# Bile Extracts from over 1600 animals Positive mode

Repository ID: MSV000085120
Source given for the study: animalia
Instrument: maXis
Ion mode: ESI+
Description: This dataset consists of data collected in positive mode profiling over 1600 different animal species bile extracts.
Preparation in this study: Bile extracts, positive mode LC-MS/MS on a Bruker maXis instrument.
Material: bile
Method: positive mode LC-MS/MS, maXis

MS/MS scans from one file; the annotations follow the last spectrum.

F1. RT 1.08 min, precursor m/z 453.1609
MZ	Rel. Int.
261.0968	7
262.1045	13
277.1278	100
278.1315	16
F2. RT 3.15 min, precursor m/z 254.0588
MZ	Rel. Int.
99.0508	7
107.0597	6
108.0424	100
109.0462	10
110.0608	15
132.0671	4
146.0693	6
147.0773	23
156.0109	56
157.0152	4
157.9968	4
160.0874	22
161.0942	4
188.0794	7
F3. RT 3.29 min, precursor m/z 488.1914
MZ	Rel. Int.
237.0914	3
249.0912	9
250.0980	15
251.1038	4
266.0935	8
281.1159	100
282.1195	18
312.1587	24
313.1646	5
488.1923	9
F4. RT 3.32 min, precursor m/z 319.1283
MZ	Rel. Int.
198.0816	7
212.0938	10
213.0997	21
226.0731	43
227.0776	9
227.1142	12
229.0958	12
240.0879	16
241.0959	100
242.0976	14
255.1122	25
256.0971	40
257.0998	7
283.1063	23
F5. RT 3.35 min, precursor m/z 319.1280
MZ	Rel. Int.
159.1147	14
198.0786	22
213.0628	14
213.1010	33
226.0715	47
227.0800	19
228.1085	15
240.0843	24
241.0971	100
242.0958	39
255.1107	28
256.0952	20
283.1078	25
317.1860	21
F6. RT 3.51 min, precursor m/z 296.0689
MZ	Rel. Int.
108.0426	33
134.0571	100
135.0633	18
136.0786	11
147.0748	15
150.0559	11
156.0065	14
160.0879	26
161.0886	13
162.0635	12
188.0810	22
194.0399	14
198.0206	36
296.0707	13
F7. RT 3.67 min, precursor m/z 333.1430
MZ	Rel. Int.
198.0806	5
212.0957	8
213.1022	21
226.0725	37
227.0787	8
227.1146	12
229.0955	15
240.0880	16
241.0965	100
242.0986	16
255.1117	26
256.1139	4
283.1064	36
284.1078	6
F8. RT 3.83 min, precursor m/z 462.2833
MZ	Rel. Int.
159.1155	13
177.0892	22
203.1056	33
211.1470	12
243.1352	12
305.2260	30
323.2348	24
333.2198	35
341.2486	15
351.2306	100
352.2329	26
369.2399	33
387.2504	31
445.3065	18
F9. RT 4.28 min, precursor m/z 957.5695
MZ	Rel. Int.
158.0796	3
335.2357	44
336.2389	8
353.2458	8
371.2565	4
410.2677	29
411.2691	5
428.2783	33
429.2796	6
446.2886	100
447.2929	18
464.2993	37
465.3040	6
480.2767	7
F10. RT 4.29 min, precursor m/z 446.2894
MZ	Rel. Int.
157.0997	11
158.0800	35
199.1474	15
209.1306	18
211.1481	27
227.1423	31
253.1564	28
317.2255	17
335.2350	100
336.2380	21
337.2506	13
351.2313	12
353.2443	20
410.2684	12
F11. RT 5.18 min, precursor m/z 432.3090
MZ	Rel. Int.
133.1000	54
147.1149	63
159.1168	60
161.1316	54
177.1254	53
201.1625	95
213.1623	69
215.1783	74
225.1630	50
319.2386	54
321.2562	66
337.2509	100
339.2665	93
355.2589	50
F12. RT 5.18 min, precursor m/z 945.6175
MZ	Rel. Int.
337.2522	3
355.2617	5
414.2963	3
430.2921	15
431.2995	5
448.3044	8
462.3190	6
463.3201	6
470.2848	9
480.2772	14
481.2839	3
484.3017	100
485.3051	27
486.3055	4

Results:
F1 (453.1609): Ion C19H25N4O9+, likely [M+H]+ of C19H24N4O9; structure open. Class: Organooxygen compounds.
Assigned peaks: 277.1278 C13H17N4O3+
F2 (254.0588): Ion C10H12N3O3S+, likely [M+H]+ of C10H11N3O3S; structure open. Class: Benzene and substituted derivatives. (p = 0.93).
Assigned peaks: 188.0794 C10H10N3O+ (loss of H2O2S); 160.0874 C9H10N3+ (loss of CH2O3S); 156.0109 C6H6NO2S+ (loss of C4H6N2O); 146.0693 C8H8N3+; 110.0608 C6H8NO+; 108.0424 C6H6NO+; 107.0597 C6H7N2+
F3 (488.1914): Ion C25H30NO9+, likely [M+H]+ of C25H29NO9; structure open.
Assigned peaks: 488.1923 C25H30NO9+ precursor; 312.1587 C19H22NO3+; 281.1159 C18H17O3+; 266.0935 C20H12N+; 249.0912 C17H13O2+
F4 (319.1283): Ion C16H19N2O5+, likely [M+H]+ of C16H18N2O5; structure open.
Assigned peaks: 283.1063 C16H15N2O3+ (loss of 2 H2O); 256.0971 C15H14NO3+ (loss of CH5NO2); 255.1122 C15H15N2O2+ (loss of CH2O2 + H2O); 241.0959 C14H13N2O2+ (loss of C2H6O3); 229.0958 C13H13N2O2+ (loss of C3H6O3); 213.0997 C13H13N2O+
Possible structures for C16H18N2O5 [M+H]+ (probability): C=CC1=C(C)C(O)(C=C2NC(=O)C(CCC(=O)O)=C2C)NC1=O, p=0.10; C=CC1=C(C)C(=O)NC1(O)C=C1NC(=O)C(CCC(=O)O)=C1C, p=0.08; C=CC1=C(C)C(=O)NC1=CC1(O)NC(=O)C(CCC(=O)O)=C1C, p=0.05; none of these, p=0.77
F5 (319.1280): The ion is C16H19N2O5+. Another ion of the same compound would help confirm this. (p = 0.94).
Assigned peaks: 283.1078 C16H15N2O3+ (loss of 2 H2O); 256.0952 C15H14NO3+ (loss of CH5NO2); 255.1107 C15H15N2O2+ (loss of CH2O2 + H2O); 241.0971 C14H13N2O2+ (loss of C2H6O3); 240.0843 C11H14NO5+ (loss of C5H5N); 227.0800 C13H11N2O2+ (loss of C3H8O3); 226.0715 C10H12NO5+ (loss of C6H7N); 213.1010 C13H13N2O+; 159.1147 C12H15+
F6 (296.0689): [M+H]+ of C12H13N3O4S. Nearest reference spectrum Acetyl-sulfamethoxazole, n1oc(C)cc1NS(=O)(=O)c1ccc(NC(C)=O)cc1; the fit is partial, so an isomer is as likely. Belongs to Benzenoids > Benzene and substituted derivatives.
Assigned peaks: 296.0707 C12H14N3O4S+ precursor; 198.0206 C8H8NO3S+ (loss of C4H6N2O); 188.0810 C10H10N3O+
F7 (333.1430): Ion C17H21N2O5+, likely [M+H]+ of C17H20N2O5; structure open. (p = 0.94).
Assigned peaks: 283.1064 C16H15N2O3+ (loss of CH6O2); 255.1117 C15H15N2O2+ (loss of C2H6O3); 241.0965 C14H13N2O2+ (loss of C3H8O3); 229.0955 C13H13N2O2+; 213.1022 C13H13N2O+
F8 (462.2833): Precursor ion composition C26H40NO6+; no structure assigned.
Assigned peaks: 387.2504 C24H35O4+ (loss of C2H5NO2); 369.2399 C24H33O3+ (loss of C2H7NO3); 351.2306 C24H31O2+; 341.2486 C23H33O2+; 333.2198 C24H29O+; 323.2348 C23H31O+; 305.2260 C23H29+; 243.1352 C16H19O2+; 211.1470 C16H19+; 203.1056 C13H15O2+; 177.0892 C11H13O2+; 159.1155 C12H15+
F9 (957.5695): Unknown.
F10 (446.2894): The ion is C26H40NO5+. Class: Steroids and steroid derivatives.
Assigned peaks: 410.2684 C26H36NO3+ (loss of 2 H2O); 353.2443 C24H33O2+ (loss of C2H7NO3); 351.2313 C24H31O2+ (loss of C2H9NO3); 337.2506 C24H33O+; 335.2350 C24H31O+; 317.2255 C24H29+; 253.1564 C18H21O+; 227.1423 C16H19O+; 211.1481 C16H19+; 209.1306 C16H17+; 199.1474 C15H19+; 158.0800 C7H12NO3+; 157.0997 C12H13+
F11 (432.3090): The ion is C26H42NO4+. Class: Steroids and steroid derivatives.
Assigned peaks: 355.2589 C24H35O2+ (loss of C2H7NO2); 339.2665 C24H35O+ (loss of C2H7NO3); 337.2509 C24H33O+ (loss of C2H9NO3); 321.2562 C24H33+; 319.2386 C24H31+; 225.1630 C17H21+; 215.1783 C16H23+; 213.1623 C16H21+; 201.1625 C15H21+; 177.1254 C12H17O+; 161.1316 C12H17+; 159.1168 C12H15+; 147.1149 C11H15+; 133.1000 C10H13+
F12 (945.6175): Ion C54H86N2NaO10+, likely [2M+Na]+ of C27H43NO5; structure open. Class: Steroids and steroid derivatives. Another ion of the same compound would help confirm this. (p = 0.90)
